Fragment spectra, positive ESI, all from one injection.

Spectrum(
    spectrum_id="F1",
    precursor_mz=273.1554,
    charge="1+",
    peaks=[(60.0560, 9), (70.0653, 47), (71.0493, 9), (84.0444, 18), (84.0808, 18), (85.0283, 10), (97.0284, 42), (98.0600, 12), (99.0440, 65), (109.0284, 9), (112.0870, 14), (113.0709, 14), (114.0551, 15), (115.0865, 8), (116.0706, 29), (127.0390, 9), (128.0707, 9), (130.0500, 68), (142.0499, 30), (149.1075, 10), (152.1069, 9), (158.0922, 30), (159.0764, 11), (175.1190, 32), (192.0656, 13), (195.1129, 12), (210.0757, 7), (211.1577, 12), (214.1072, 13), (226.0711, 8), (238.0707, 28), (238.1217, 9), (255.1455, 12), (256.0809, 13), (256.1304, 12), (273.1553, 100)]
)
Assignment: Likely formula C11H20N4O4 ([M+H]+, ion C11H21N4O4+). Likely class: Carboxylic acids and derivatives. Estimated probability 0.96. Eluted at 21 s.
Peak assignments: 70.0653 C4H8N+ | 71.0493 C4H7O+ | 84.0444 C4H6NO+ | 84.0808 C5H10N+ | 85.0283 C4H5O2+ | 97.0284 C5H5O2+ | 98.0600 C5H8NO+ | 99.0440 C5H7O2+ | 109.0284 C6H5O2+ | 112.0870 C5H10N3+ | 113.0709 C5H9N2O+ | 114.0551 C5H8NO2+ | 115.0865 C5H11N2O+ | 116.0706 C5H10NO2+ | 127.0390 C6H7O3+ | 128.0707 C6H10NO2+ | 130.0500 C5H8NO3+ | 142.0499 C6H8NO3+ | 152.1069 C9H14NO+ | 158.0922 C6H12N3O2+ | 159.0764 C6H11N2O3+ | 175.1190 C6H15N4O2+ loss of C5H6O2 | 195.1129 C10H15N2O2+ loss of CH6N2O2 | 214.1072 C10H16NO4+ loss of CH5N3 | 255.1455 C11H19N4O3+ loss of H2O | 256.1304 C11H18N3O4+ loss of NH3 | 273.1553 C11H21N4O4+ precursor

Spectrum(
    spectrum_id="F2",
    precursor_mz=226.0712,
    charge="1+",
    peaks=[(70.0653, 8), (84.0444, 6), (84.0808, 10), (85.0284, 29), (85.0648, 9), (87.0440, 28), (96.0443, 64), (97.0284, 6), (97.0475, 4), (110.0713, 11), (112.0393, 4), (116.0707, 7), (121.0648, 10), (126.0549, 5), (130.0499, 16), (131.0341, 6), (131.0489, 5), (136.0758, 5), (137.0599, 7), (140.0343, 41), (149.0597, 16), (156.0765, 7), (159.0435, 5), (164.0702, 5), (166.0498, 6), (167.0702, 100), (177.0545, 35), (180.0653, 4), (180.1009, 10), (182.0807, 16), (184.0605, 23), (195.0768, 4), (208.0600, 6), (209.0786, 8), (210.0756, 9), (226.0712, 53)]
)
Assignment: Likely formula C10H11NO5 ([M+H]+, ion C10H12NO5+). Estimated probability 0.77. Eluted at 20 s.
Peak assignments: 70.0653 C4H8N+ | 84.0444 C4H6NO+ | 85.0284 C4H5O2+ | 85.0648 C5H9O+ | 87.0440 C4H7O2+ | 96.0443 C5H6NO+ | 97.0284 C5H5O2+ | 112.0393 C5H6NO2+ | 121.0648 C8H9O+ | 126.0549 C6H8NO2+ | 130.0499 C5H8NO3+ loss of C5H4O2 | 131.0341 C5H7O4+ loss of C5H5NO | 131.0489 C9H7O+ loss of CH5NO4 | 136.0758 C8H10NO+ loss of C2H2O4 | 137.0599 C8H9O2+ loss of C2H3NO3 | 140.0343 C6H6NO3+ loss of C4H6O2 | 149.0597 C9H9O2+ loss of CH3NO3 | 164.0702 C9H10NO2+ loss of CH2O3 | 166.0498 C8H8NO3+ loss of C2H4O2 | 167.0702 C9H11O3+ loss of CHNO2 | 182.0807 C9H12NO3+ loss of CO2 | 184.0605 C8H10NO4+ loss of C2H2O | 208.0600 C10H10NO4+ loss of H2O | 226.0712 C10H12NO5+ precursor

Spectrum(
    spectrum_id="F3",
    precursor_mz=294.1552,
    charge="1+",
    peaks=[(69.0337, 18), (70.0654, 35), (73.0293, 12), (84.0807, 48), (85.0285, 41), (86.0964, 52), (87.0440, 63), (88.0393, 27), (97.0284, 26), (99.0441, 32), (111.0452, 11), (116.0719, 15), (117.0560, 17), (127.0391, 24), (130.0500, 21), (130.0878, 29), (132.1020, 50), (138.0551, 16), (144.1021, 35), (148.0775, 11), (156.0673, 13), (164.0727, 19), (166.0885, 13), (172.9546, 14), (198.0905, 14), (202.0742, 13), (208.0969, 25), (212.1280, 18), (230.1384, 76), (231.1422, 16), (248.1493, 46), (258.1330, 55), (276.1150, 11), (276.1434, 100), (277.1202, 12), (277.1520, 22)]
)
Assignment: Likely formula C12H23NO7 ([M+H]+, ion C12H24NO7+). Estimated probability 0.98. Eluted at 22 s.
Peak assignments: 69.0337 C4H5O+ | 70.0654 C4H8N+ | 73.0293 C3H5O2+ | 84.0807 C5H10N+ | 85.0285 C4H5O2+ | 86.0964 C5H12N+ | 87.0440 C4H7O2+ | 88.0393 C3H6NO2+ | 97.0284 C5H5O2+ | 99.0441 C5H7O2+ | 111.0452 C6H7O2+ | 127.0391 C6H7O3+ | 130.0500 C5H8NO3+ | 132.1020 C6H14NO2+ | 138.0551 C7H8NO2+ | 144.1021 C7H14NO2+ | 208.0969 C11H14NO3+ loss of CH10O4 | 212.1280 C11H18NO3+ loss of CH6O4 | 230.1384 C11H20NO4+ loss of CH2O2 + H2O | 248.1493 C11H22NO5+ loss of CH2O2 | 258.1330 C12H20NO5+ loss of 2 H2O | 276.1434 C12H22NO6+ loss of H2O

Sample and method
Organism or sample type: Homo sapiens
Instrument: Q Exactive
Preparation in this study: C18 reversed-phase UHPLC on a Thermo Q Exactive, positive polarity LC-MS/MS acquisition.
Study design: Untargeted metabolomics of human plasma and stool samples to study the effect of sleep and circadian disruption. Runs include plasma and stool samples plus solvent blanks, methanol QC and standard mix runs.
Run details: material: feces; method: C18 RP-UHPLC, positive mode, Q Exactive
Study: ONR HumanStudy
MassIVE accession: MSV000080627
